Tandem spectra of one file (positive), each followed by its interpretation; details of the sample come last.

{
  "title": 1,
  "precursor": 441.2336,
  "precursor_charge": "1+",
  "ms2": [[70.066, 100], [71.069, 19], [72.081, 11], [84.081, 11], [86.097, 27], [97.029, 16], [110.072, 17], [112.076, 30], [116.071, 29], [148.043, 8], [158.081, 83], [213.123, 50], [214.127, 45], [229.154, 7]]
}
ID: Likely formula C20H32N4O7 ([M+H]+, ion C20H33N4O7+). (p = 0.94). tR 489 s.
Fragment ions: 70.066 C4H8N+; 72.081 C4H10N+; 84.081 C5H10N+; 86.097 C5H12N+; 97.029 C5H5O2+; 110.072 C5H8N3+; 112.076 C6H10NO+; 116.071 C5H10NO2+; 158.081 C7H12NO3+; 213.123 C10H17N2O3+; 229.154 C11H21N2O3+

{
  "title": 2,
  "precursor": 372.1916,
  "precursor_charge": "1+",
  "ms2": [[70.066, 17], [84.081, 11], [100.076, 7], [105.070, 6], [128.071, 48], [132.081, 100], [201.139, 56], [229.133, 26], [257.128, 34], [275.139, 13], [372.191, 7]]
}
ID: Likely formula C20H25N3O4 ([M+H]+, ion C20H26N3O4+). Class: Carboxylic acids and derivatives. (p = 0.95). tR 491 s.
Fragment ions: 70.066 C4H8N+; 84.081 C5H10N+; 100.076 C5H10NO+; 105.070 C8H9+; 128.071 C6H10NO2+; 132.081 C9H10N+; 201.139 C13H17N2+; 229.133 C14H17N2O+; 257.128 C15H17N2O2+; 275.139 C15H19N2O3+ (loss of C5H7NO); 372.191 C20H26N3O4+ precursor

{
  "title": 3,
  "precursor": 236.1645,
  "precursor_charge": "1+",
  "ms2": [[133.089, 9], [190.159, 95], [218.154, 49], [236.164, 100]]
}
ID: Likely formula C14H21NO2 ([M+H]+, ion C14H22NO2+). Class: Pyridines and derivatives. (p = 0.98). tR 493 s.
Fragment ions: 190.159 C13H20N+ (loss of CH2O2); 218.154 C14H20NO+ (loss of H2O); 236.164 C14H22NO2+ precursor

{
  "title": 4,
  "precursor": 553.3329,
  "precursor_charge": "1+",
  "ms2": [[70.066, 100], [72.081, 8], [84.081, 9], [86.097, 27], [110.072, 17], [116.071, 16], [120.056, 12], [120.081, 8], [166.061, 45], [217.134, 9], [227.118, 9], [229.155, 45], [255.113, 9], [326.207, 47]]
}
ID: Likely formula C26H44N6O7 ([M+H]+, ion C26H45N6O7+). Class: Polypeptides. (p = 1.00). tR 494 s.
Fragment ions: 70.066 C4H8N+; 72.081 C4H10N+; 84.081 C5H10N+; 86.097 C5H12N+; 110.072 C5H8N3+; 116.071 C5H10NO2+; 120.056 C6H6N3+; 120.081 C8H10N+; 166.061 C7H8N3O2+; 217.134 C13H17N2O+; 227.118 C14H15N2O+; 229.155 C11H21N2O3+; 255.113 C15H15N2O2+; 326.207 C16H28N3O4+

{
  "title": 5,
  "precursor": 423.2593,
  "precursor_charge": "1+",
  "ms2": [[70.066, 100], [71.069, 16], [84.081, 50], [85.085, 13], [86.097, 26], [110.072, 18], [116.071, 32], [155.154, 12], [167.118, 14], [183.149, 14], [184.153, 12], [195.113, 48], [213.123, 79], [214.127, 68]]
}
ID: Likely formula C21H34N4O5 ([M+H]+, ion C21H35N4O5+). Class: Polypeptides. (p = 1.00). tR 494 s.
Fragment ions: 70.066 C4H8N+; 84.081 C5H10N+; 86.097 C5H12N+; 110.072 C5H8N3+; 116.071 C5H10NO2+; 155.154 C9H19N2+; 167.118 C9H15N2O+; 183.149 C10H19N2O+; 195.113 C10H15N2O2+; 213.123 C10H17N2O3+

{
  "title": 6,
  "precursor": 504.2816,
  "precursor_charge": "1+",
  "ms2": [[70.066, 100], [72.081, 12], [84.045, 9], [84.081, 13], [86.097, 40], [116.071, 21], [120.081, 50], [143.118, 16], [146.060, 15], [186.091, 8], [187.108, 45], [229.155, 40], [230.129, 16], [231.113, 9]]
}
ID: Likely formula C25H37N5O6 ([M+H]+, ion C25H38N5O6+). (p = 0.97). tR 496 s.
Fragment ions: 70.066 C4H8N+; 72.081 C4H10N+; 84.045 C4H6NO+; 84.081 C5H10N+; 86.097 C5H12N+; 116.071 C5H10NO2+; 120.081 C8H10N+; 143.118 C7H15N2O+; 146.060 C9H8NO+; 186.091 C12H12NO+; 187.108 C8H15N2O3+; 229.155 C11H21N2O3+; 230.129 C13H16N3O+; 231.113 C13H15N2O2+

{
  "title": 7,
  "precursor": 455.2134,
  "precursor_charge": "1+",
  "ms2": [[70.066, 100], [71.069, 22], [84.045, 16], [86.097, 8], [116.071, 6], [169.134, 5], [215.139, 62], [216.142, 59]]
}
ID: Ion formula C20H31N4O8+; adduct and structure open. Class: Polypeptides. (p = 0.98). tR 497 s.
Fragment ions: 70.066 C4H8N+; 84.045 C4H6NO+; 86.097 C5H12N+; 116.071 C5H10NO2+; 169.134 C9H17N2O+; 215.139 C10H19N2O3+

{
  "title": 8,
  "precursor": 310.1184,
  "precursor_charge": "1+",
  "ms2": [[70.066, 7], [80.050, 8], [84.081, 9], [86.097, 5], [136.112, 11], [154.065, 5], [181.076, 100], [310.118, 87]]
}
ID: Likely formula C17H15N3O3 ([M+H]+, ion C17H16N3O3+). (p = 0.85). tR 503 s.
Fragment ions: 70.066 C4H8N+; 80.050 C5H6N+; 84.081 C5H10N+; 154.065 C11H8N+; 181.076 C12H9N2+; 310.118 C17H16N3O3+ precursor

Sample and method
Source given for the study: Streptomyces
MS platform: Q Exactive
Medium: SY
Extract: methanol
Genotype: wild type
Study: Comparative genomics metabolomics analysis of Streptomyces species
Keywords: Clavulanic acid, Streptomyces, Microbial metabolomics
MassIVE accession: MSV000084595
